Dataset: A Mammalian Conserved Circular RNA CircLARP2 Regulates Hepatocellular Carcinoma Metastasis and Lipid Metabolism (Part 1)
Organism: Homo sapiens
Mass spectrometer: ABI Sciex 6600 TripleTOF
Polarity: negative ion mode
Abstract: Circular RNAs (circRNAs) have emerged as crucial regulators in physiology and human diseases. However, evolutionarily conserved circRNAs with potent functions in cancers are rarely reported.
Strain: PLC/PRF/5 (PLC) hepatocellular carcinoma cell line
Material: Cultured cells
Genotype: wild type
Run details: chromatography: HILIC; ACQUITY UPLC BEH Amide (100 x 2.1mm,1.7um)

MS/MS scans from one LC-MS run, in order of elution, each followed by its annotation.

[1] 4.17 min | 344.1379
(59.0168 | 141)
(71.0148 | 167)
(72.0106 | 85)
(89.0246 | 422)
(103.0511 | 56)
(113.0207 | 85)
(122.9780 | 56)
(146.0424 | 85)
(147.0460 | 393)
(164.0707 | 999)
Ion formula C15H22NO8-; adduct and structure open.
Possible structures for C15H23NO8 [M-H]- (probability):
34% NC(Cc1ccccc1)C(=O)OC(O)C(O)C(O)C(O)C(O)CO
8% O=C(O)C(Cc1ccccc1)NC(O)C(O)C(O)C(O)C(O)CO
58% none of these
Peak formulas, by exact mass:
71.0148: C3H3O2-
72.0106: C2H2NO2-
89.0246: C3H5O3-
147.0460: C9H7O2- loss of C6H15NO6
164.0707: C9H10NO2- loss of C6H12O6

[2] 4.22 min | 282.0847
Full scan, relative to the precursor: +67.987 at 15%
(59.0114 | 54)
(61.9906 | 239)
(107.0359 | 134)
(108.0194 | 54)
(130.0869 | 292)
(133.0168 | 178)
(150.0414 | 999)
Ion formula C10H12N5O5-; adduct and structure open.
Peak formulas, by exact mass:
108.0194: C4H2N3O- loss of C6H10N2O4

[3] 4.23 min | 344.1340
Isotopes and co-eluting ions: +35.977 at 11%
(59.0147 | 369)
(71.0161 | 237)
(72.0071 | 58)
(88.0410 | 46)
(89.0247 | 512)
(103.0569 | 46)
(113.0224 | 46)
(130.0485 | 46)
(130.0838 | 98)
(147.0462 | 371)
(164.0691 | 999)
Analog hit: Hydroxytyrosol 1-O-glucoside | OCC1OC(OCCc2ccc(O)c(O)c2)C(O)C(O)C1O | [M-H]- | delta +29.0265 | +CH3N. (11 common, 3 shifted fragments) Ion C15H22NO8-, neutral C15H23NO8. The link is tentative.
Peak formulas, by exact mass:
59.0147: C2H3O2-
88.0410: C3H6NO2-
89.0247: C3H5O3-

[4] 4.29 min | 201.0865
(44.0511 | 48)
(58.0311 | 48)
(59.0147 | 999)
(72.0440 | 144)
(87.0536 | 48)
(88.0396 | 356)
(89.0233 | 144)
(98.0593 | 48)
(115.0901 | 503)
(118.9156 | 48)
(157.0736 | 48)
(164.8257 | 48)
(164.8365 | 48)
Likely formula C8H14N2O4 ([M-H]-, ion C8H13N2O4-). Likely class: Carboxylic acids and derivatives.
Possible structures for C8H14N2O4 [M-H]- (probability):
41% 2-[[(2S)-2-acetamidopropanoyl]amino]propanoic acid, CC(=O)NC(C)C(=O)NC(C)C(=O)O
21% 2-[acetyl-[(2S)-2-aminopropanoyl]amino]propanoic acid, CC(=O)N(C(=O)C(C)N)C(C)C(=O)O
38% none of these
Peak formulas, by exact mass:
44.0511: C2H6N- loss of C6H7NO4
58.0311: C2H4NO- loss of C6H9NO3
59.0147: C2H3O2- loss of C6H10N2O2
72.0440: C3H6NO- loss of C5H7NO3
88.0396: C3H6NO2- loss of C5H7NO2
89.0233: C3H5O3- loss of C5H8N2O

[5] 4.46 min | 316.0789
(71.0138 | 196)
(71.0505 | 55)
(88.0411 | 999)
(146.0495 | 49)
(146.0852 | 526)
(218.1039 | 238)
Ion formula C10H19ClNO8-; adduct and structure open. Another ion of the same compound would help confirm this.
Peak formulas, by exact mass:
71.0138: C3H3O2-
71.0505: C4H7O-
88.0411: C3H6NO2-
218.1039: C9H16NO5- loss of CH3ClO3

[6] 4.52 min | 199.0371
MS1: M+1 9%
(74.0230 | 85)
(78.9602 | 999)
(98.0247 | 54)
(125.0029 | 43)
Likely formula C5H13O6P ([M-H]-, ion C5H12O6P-).
Possible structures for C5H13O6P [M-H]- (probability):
29% 2,3-dihydroxypropyl ethyl hydrogen phosphate, CCOP(=O)(O)OCC(O)CO
26% 1,3-dihydroxypropan-2-yl ethyl hydrogen phosphate, CCOP(=O)(O)OC(CO)CO
45% none of these
Peak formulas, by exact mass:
78.9602: O3P- loss of C5H12O3

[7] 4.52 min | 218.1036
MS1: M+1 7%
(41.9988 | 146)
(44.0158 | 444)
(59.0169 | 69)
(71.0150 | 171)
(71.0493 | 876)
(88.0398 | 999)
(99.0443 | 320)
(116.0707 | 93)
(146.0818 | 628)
[M-H]- of pantothenic acid (C9H17NO5); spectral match. CC(C)(CO)C(O)C(=O)NCCC(=O)O Stereochemistry is not determined. May be an in-source fragment of 5.
Peak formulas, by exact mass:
41.9988: CNO- cyanate
44.0158: CH2NO- loss of C8H14O4
71.0150: C3H3O2- loss of C6H13NO3
71.0493: C4H7O- (piece *C(C)(C)CO)
88.0398: C3H6NO2- loss of C6H10O3
99.0443: C5H7O2- loss of C4H9NO3
116.0707: C5H10NO2- loss of C4H6O3
146.0818: C6H12NO3- (piece *NC(=O)C(O)C(C)(C)CO)

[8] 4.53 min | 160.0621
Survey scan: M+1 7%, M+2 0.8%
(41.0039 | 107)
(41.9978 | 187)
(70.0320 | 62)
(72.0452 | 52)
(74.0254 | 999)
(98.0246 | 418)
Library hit: CC(=O)NC(C(=O)O)C(C)O; C6H11NO4; [M-H]-.
Peak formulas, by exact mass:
41.0039: C2HO- loss of C4H9NO3
41.9978: CNO- cyanate
72.0452: C3H6NO- loss of C3H4O3
74.0254: C2H4NO2- glycinate
98.0246: C4H4NO2- loss of C2H6O2

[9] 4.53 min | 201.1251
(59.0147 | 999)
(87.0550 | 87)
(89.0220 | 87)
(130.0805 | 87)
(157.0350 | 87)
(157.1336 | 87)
Ion formula C9H17N2O3-; adduct and structure open.
Peak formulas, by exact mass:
59.0147: C2H3O2- loss of C7H14N2O
87.0550: C3H7N2O- loss of C6H10O2
157.1336: C8H17N2O- loss of CO2

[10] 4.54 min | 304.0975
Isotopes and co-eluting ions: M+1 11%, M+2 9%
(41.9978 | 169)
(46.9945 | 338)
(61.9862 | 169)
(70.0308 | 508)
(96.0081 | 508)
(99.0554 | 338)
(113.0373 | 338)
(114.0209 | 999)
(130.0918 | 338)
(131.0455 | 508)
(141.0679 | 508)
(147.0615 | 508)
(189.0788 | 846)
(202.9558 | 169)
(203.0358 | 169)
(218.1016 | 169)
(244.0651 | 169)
Ion formula C11H18N3O5S-; adduct and structure open. Likely class: Carboxylic acids and derivatives.
Peak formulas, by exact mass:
41.9978: CNO-
46.9945: CH3S-
70.0308: C3H4NO-
96.0081: C4H2NO2-
99.0554: C4H7N2O-
114.0209: C4H4NO3- loss of C7H14N2O2S
131.0455: C4H7N2O3- loss of C7H11NO2S
141.0679: C6H9N2O2- loss of C5H9NO3S
218.1016: C9H16NO5- loss of C2H2N2S
244.0651: C10H14NO4S- loss of CH4N2O

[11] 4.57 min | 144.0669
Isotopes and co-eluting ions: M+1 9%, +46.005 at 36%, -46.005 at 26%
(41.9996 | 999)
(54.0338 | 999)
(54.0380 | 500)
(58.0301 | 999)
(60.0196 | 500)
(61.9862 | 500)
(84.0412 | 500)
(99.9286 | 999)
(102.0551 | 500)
Ion formula C6H10NO3-; adduct and structure open.
Peak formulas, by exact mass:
41.9996: CNO- loss of C5H10O2
54.0338: C3H4N- loss of C3H6O3
58.0301: C2H4NO- loss of C4H6O2
102.0551: C4H8NO2- loss of C2H2O

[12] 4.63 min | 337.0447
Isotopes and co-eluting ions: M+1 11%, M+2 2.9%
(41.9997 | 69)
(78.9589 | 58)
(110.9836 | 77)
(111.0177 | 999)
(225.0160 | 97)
Ion formula C10H14N2O9P-; adduct and structure open.
Possible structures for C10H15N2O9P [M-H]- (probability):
12% COC1C(O)C(COP(=O)(O)O)OC1n1ccc(=O)[nH]c1=O
88% none of these
Peak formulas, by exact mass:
41.9997: CNO-
78.9589: O3P-
110.9836: CH4O4P-

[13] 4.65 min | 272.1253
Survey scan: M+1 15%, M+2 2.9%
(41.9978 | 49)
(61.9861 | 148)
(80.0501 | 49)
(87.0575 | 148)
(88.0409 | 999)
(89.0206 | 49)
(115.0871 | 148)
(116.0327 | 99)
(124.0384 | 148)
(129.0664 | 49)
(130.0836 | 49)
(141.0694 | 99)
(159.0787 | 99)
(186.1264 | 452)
Ion formula C11H18N3O5-; adduct and structure open.
Peak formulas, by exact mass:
41.9978: CNO-
80.0501: C5H6N- loss of C6H12N2O5
87.0575: C3H7N2O- loss of C8H11NO4
88.0409: C3H6NO2- loss of C8H12N2O3
115.0871: C5H11N2O- loss of C6H7NO4
129.0664: C5H9N2O2- loss of C6H9NO3
159.0787: C6H11N2O3- loss of C5H7NO2

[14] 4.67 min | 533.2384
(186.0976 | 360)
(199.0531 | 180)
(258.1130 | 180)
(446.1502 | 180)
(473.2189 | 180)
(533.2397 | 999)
Level 4: C32H32F3N2O2-.
Peak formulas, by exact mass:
199.0531: C11H7N2O2-
258.1130: C13H15F3NO-
473.2189: C30H28F3N2- loss of C2H4O2
533.2397: C32H32F3N2O2- (precursor)

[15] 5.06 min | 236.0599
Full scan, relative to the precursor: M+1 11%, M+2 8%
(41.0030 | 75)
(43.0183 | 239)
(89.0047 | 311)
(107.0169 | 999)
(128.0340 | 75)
Formula only (level 4): ion C8H14NO5S-; adduct uncertain.
Peak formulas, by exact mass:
41.0030: C2HO- loss of C6H13NO4S
43.0183: C2H3O- loss of C6H11NO4S
107.0169: C3H7O2S- loss of C5H7NO3
128.0340: C5H6NO3- loss of C3H8O2S

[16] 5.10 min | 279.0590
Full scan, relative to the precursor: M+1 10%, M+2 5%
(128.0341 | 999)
Ion formula C10H12N2NaO6-; adduct and structure open. Another ion of the same compound would help confirm this.

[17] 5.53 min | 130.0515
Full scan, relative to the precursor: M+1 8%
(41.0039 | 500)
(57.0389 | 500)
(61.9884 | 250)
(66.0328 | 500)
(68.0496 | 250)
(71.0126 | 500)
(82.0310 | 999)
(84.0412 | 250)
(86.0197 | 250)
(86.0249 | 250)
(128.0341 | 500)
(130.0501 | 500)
Ion formula C5H8NO3-; adduct and structure open. Likely class: Carboxylic acids and derivatives.
Peak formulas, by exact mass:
41.0039: C2HO- loss of C3H7NO2
68.0496: C4H6N- loss of CH2O3
71.0126: C3H3O2- loss of C2H5NO
82.0310: C4H4NO- loss of CH4O2
86.0249: C3H4NO2- loss of C2H4O
130.0501: C5H8NO3- (precursor)

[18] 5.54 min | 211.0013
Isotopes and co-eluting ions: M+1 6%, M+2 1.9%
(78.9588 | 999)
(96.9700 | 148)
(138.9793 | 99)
Likely formula C5H9O7P ([M-H]-, ion C5H8O7P-).
Peak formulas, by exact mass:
78.9588: O3P- loss of C5H8O4
96.9700: H2O4P- loss of C5H6O3
138.9793: C2H4O5P- loss of C3H4O2

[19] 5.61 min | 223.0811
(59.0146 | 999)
Ion formula C8H15O7-; adduct and structure open.
Possible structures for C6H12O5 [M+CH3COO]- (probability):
48% Rhamnose, CC1OC(O)C(O)C(O)C1O
8% 1,5-anhydro-glucitol, OCC1OCC(O)C(O)C1O
44% none of these
Peak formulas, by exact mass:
59.0146: C2H3O2- loss of C6H12O5

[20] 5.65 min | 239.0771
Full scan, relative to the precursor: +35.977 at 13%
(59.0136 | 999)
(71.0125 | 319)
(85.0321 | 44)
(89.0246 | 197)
Ion formula C8H15O8-; adduct and structure open.
Possible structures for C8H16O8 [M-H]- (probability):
11% 2-(2,2-dihydroxyethoxy)-6-(hydroxymethyl)oxane-3,4,5-triol, OCC1OC(OCC(O)O)C(O)C(O)C1O
6% glycero-galacto-Octulose, OCC(O)C1OC(O)(CO)C(O)C(O)C1O
5% 2-(1,2-dihydroxyethoxy)-6-(hydroxymethyl)oxane-3,4,5-triol, OCC(O)OC1OC(CO)C(O)C(O)C1O
4% 6-(1,2,3-trihydroxypropyl)oxane-2,3,4,5-tetrol, OCC(O)C(O)C1OC(O)C(O)C(O)C1O
74% none of these
Peak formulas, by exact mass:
59.0136: C2H3O2- loss of C6H12O6
71.0125: C3H3O2- loss of C5H12O6
89.0246: C3H5O3- loss of C5H10O5

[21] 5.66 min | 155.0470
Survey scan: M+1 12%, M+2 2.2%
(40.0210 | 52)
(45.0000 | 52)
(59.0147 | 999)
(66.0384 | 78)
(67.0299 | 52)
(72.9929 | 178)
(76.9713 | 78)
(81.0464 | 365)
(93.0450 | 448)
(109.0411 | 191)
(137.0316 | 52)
Ion formula C6H7N2O3-; adduct and structure open. Likely class: Azoles.
Peak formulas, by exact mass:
59.0147: C2H3O2- loss of C4H4N2O
67.0299: C3H3N2- loss of C3H4O3
72.9929: C2HO3- loss of C4H6N2
81.0464: C4H5N2- loss of C2H2O3
93.0450: C5H5N2- loss of CH2O3
109.0411: C5H5N2O- loss of CH2O2

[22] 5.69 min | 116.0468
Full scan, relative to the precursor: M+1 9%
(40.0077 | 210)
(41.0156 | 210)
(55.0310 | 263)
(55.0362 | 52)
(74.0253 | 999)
Ion formula C3H6N3O2-; adduct and structure open. Likely class: Carboxylic acids and derivatives.
Peak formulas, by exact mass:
55.0310: C2H3N2- loss of CH3NO2
74.0253: C2H4NO2- loss of CH2N2

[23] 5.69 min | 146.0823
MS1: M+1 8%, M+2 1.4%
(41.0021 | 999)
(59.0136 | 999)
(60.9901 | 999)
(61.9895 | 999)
Ion formula C6H12NO3-; adduct and structure open.
Peak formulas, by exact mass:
41.0021: C2HO- loss of C4H11NO2
59.0136: C2H3O2- loss of C4H9NO

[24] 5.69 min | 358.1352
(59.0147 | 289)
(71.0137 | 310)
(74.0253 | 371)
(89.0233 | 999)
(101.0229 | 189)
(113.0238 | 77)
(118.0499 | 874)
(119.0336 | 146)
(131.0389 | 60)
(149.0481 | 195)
Ion formula C12H24NO11-; adduct and structure open.
Peak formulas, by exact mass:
59.0147: C2H3O2-
71.0137: C3H3O2-
74.0253: C2H4NO2-
89.0233: C3H5O3-
101.0229: C4H5O3-
113.0238: C5H5O3-
118.0499: C4H8NO3-
119.0336: C4H7O4-

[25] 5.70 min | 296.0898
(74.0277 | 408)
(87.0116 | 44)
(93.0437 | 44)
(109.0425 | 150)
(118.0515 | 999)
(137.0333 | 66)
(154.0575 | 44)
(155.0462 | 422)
Ion formula C12H14N3O6-; adduct and structure open. Another ion of the same compound would help confirm this.
Peak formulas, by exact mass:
118.0515: C4H8NO3- loss of C8H6N2O3
155.0462: C6H7N2O3- loss of C6H7NO3

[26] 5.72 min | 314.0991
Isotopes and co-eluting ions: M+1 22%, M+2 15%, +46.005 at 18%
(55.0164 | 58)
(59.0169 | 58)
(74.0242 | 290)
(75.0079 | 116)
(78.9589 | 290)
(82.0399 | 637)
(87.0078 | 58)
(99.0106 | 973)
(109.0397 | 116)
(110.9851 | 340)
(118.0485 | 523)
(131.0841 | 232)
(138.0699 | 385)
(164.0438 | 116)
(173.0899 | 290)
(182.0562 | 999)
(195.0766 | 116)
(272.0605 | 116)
Likely formula C12H17N3O7 ([M-H]-, ion C12H16N3O7-). Likely class: Purine nucleosides.
Peak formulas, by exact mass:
74.0242: C2H4NO2-
75.0079: C2H3O3-
82.0399: C3H4N3-
87.0078: C3H3O3-
109.0397: C5H5N2O-
131.0841: C5H11N2O2- loss of C7H5NO5
182.0562: C7H8N3O3- loss of C5H8O4
195.0766: C9H11N2O3- loss of C3H5NO4

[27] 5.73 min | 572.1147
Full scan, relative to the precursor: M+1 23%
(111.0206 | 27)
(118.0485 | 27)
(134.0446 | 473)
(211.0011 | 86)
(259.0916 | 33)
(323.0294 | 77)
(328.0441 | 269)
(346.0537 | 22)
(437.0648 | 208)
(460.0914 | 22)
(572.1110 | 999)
Ion formula C19H23N7O12P-; adduct and structure open.

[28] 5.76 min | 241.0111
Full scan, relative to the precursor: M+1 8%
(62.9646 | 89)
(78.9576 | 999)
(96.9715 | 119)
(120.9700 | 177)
Likely formula C6H11O8P ([M-H]-, ion C6H10O8P-).
Possible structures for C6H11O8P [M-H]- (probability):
16% O=P1(O)OC2OC(C(O)CO)C(O)C2O1
10% Inositol cyclic phosphate, O=P1(O)OC2C(O)C(O)C(O)C(O)C2O1
6% O=P1(O)OC2OC(CO)C(O)C(O)C2O1
68% none of these
Peak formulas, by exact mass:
78.9576: O3P- loss of C6H10O5
120.9700: C2H2O4P- loss of C4H8O4

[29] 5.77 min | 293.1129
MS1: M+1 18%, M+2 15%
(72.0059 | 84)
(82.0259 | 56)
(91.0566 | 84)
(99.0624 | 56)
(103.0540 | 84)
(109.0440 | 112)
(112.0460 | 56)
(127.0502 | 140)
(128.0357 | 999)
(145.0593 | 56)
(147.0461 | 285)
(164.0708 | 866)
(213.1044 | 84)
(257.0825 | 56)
Formula C14H18N2O5, ion [M-H]-. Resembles Glutamylphenylalanine (NC(CCC(=O)NC(Cc1ccccc1)C(=O)O)C(=O)O) but not peak for peak; possibly an isomer.
Peak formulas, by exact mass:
91.0566: C7H7-
103.0540: C8H7- loss of C6H10N2O5
127.0502: C5H7N2O2- loss of C9H10O3
128.0357: C5H6NO3- loss of C9H11NO2
147.0461: C9H7O2- loss of C5H10N2O3
164.0708: C9H10NO2- loss of C5H7NO3
213.1044: C13H13N2O- loss of CH4O4
